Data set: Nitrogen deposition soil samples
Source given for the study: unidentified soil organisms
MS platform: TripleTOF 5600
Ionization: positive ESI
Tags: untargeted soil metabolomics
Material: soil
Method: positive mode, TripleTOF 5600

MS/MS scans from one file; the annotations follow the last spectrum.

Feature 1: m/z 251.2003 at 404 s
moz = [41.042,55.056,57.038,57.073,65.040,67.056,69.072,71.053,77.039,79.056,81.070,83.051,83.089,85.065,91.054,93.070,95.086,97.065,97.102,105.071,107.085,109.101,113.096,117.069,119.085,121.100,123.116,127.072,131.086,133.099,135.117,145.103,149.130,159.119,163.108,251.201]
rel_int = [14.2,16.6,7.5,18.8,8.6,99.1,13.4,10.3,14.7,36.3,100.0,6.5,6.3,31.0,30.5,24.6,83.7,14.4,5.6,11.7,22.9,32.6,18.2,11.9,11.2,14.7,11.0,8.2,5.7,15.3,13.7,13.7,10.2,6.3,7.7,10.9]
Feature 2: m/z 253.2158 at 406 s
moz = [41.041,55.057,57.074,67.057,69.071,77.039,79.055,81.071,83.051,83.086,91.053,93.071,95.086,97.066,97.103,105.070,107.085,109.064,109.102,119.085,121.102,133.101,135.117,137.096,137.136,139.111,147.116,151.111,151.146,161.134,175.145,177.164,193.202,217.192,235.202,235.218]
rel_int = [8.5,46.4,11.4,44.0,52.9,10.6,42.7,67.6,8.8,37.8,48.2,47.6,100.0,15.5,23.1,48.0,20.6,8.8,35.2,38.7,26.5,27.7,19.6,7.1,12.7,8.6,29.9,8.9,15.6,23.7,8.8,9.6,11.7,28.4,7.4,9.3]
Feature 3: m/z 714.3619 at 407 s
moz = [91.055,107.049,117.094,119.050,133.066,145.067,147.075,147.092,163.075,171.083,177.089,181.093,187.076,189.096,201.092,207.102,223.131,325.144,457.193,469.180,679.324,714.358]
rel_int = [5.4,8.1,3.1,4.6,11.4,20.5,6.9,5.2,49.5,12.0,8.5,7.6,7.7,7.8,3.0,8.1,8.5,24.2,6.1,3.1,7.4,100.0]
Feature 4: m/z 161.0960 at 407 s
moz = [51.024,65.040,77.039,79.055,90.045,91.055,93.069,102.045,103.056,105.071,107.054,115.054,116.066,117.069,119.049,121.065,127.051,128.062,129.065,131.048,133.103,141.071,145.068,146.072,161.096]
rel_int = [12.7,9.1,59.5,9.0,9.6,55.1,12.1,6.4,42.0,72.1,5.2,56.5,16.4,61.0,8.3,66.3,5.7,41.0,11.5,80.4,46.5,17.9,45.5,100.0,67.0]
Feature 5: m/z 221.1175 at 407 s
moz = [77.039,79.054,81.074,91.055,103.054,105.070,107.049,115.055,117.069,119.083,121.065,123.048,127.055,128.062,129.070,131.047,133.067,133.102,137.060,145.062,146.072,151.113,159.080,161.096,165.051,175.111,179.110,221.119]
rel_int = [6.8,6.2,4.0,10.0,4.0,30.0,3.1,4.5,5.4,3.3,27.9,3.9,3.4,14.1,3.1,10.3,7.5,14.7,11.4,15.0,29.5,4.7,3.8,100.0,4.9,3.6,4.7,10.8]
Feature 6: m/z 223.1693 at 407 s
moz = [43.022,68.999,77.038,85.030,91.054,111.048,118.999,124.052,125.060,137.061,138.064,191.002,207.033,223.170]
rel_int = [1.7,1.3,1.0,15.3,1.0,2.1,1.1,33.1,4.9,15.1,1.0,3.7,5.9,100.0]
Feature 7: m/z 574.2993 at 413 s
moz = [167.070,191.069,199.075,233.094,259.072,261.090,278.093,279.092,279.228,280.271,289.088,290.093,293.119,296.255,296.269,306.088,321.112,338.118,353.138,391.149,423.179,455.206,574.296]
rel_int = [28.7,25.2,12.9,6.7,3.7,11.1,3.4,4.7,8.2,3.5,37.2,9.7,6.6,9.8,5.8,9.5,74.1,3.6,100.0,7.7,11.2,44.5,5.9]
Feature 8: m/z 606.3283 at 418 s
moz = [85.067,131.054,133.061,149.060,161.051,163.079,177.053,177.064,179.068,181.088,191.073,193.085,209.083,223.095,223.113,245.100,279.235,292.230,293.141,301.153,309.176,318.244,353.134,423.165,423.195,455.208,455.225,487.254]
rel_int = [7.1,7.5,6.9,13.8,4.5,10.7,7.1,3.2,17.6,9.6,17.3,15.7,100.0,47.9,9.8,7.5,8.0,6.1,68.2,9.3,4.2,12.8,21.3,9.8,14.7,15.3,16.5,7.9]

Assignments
1 (251.2003): Composition C16H27O2+; not identified further.
Peak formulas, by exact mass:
m/z 65.040 C5H5+
m/z 67.056 C5H7+
m/z 77.039 C6H5+
m/z 81.070 C6H9+
m/z 85.065 C5H9O+
m/z 91.054 C7H7+
m/z 93.070 C7H9+
m/z 95.086 C7H11+
m/z 97.065 C6H9O+
m/z 97.102 C7H13+
m/z 105.071 C8H9+
m/z 107.085 C8H11+
m/z 109.101 C8H13+
m/z 113.096 C7H13O+
m/z 119.085 C9H11+
m/z 123.116 C9H15+
m/z 131.086 C10H11+
m/z 135.117 C10H15+
m/z 251.201 C16H27O2+ (precursor)
2 (253.2158): Composition C16H29O2+; not identified further.
Peak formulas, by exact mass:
m/z 69.071 C5H9+
m/z 77.039 C6H5+
m/z 79.055 C6H7+
m/z 81.071 C6H9+
m/z 83.086 C6H11+
m/z 91.053 C7H7+
m/z 95.086 C7H11+
m/z 97.066 C6H9O+
m/z 105.070 C8H9+
m/z 107.085 C8H11+
m/z 109.064 C7H9O+
m/z 109.102 C8H13+
m/z 119.085 C9H11+
m/z 121.102 C9H13+
m/z 133.101 C10H13+
m/z 135.117 C10H15+
m/z 137.096 C9H13O+
m/z 139.111 C9H15O+
m/z 151.111 C10H15O+
m/z 177.164 C13H21+ (C3H8O2 lost)
3 (714.3619): Ion C39H46F2N7O4+; neutral C39H45F2N7O4, RDBE 20; structure open.
Peak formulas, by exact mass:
m/z 107.049 C7H7O+
m/z 145.067 C7H10FO2+
m/z 181.093 C4H13N4O4+
m/z 189.096 C7H11F2N4+
m/z 679.324 C39H41F2N6O3+ (H2O + NH3 lost)
m/z 714.358 C39H46F2N7O4+ (precursor)
4 (161.0960): Composition C11H13O+; not identified further.
Peak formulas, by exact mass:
m/z 51.024 C4H3+
m/z 65.040 C5H5+ (C6H8O lost)
m/z 77.039 C6H5+ (C5H8O lost)
m/z 79.055 C6H7+ (C5H6O lost)
m/z 91.055 C7H7+ (C4H6O lost)
m/z 93.069 C7H9+ (C4H4O lost)
m/z 105.071 C8H9+ (C3H4O lost)
m/z 115.054 C9H7+ (C2H6O lost)
m/z 117.069 C9H9+ (C2H4O lost)
m/z 119.049 C8H7O+ (C3H6 lost)
m/z 121.065 C8H9O+ (C3H4 lost)
m/z 128.062 C10H8+•
m/z 131.048 C9H7O+ (C2H6 lost)
m/z 146.072 C10H10O+•
m/z 161.096 C11H13O+ (precursor)
5 (221.1175): Composition C13H17O3+; not identified further.
Peak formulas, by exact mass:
m/z 77.039 C6H5+
m/z 79.054 C6H7+
m/z 91.055 C7H7+
m/z 103.054 C8H7+
m/z 105.070 C8H9+
m/z 115.055 C9H7+
m/z 117.069 C9H9+
m/z 121.065 C8H9O+
m/z 128.062 C10H8+•
m/z 133.102 C10H13+ (C3H4O3 lost)
m/z 137.060 C8H9O2+ (C5H8O lost)
m/z 146.072 C10H10O+•
m/z 151.113 C10H15O+ (C3H2O2 lost)
m/z 161.096 C11H13O+ (C2H4O2 lost)
m/z 221.119 C13H17O3+ (precursor)
6 (223.1693): Likely formula C14H22O2 ([M+H]+, ion C14H23O2+).
Peak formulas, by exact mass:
m/z 85.030 C4H5O2+
m/z 124.052 C7H8O2+•
m/z 125.060 C7H9O2+ (C7H14 lost)
m/z 137.061 C8H9O2+ (C6H14 lost)
m/z 223.170 C14H23O2+ (precursor)
7 (574.2993): Likely formula C31H40O9 ([M+NH4]+, ion C31H44NO9+). Class: 2-arylbenzofuran flavonoids.
Structure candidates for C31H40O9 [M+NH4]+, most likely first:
COc1cc(C2Oc3c(OC)cc(C=CCOC(=O)CC(C)C)cc3C2COC(=O)CC(C)C)cc(OC)c1O (in silico) (0.16)
COc1cc(C2Oc3cc(C=CCOC(=O)CC(C)C)cc(C)c3OC2COC(=O)CC(C)C)cc(OC)c1O (0.03)
none of these (0.81)
Peak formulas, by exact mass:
m/z 167.070 C9H11O3+
m/z 191.069 C11H11O3+
m/z 199.075 C13H11O2+
m/z 261.090 C18H13O2+
m/z 289.088 C19H13O3+
m/z 293.119 C19H17O3+
m/z 353.138 C21H21O5+
m/z 455.206 C26H31O7+
m/z 574.296 C31H44NO9+ (precursor)
8 (606.3283): Composition C32H48NO10+; not identified further.
Peak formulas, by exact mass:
m/z 149.060 C9H9O2+
m/z 191.073 C14H9N+•
m/z 209.083 C11H13O4+
m/z 223.095 C12H15O4+
m/z 223.113 C16H15O+
m/z 279.235 C18H31O2+
m/z 318.244 C20H32NO2+
m/z 423.165 C21H27O9+
m/z 455.225 C23H35O9+
m/z 487.254 C24H39O10+
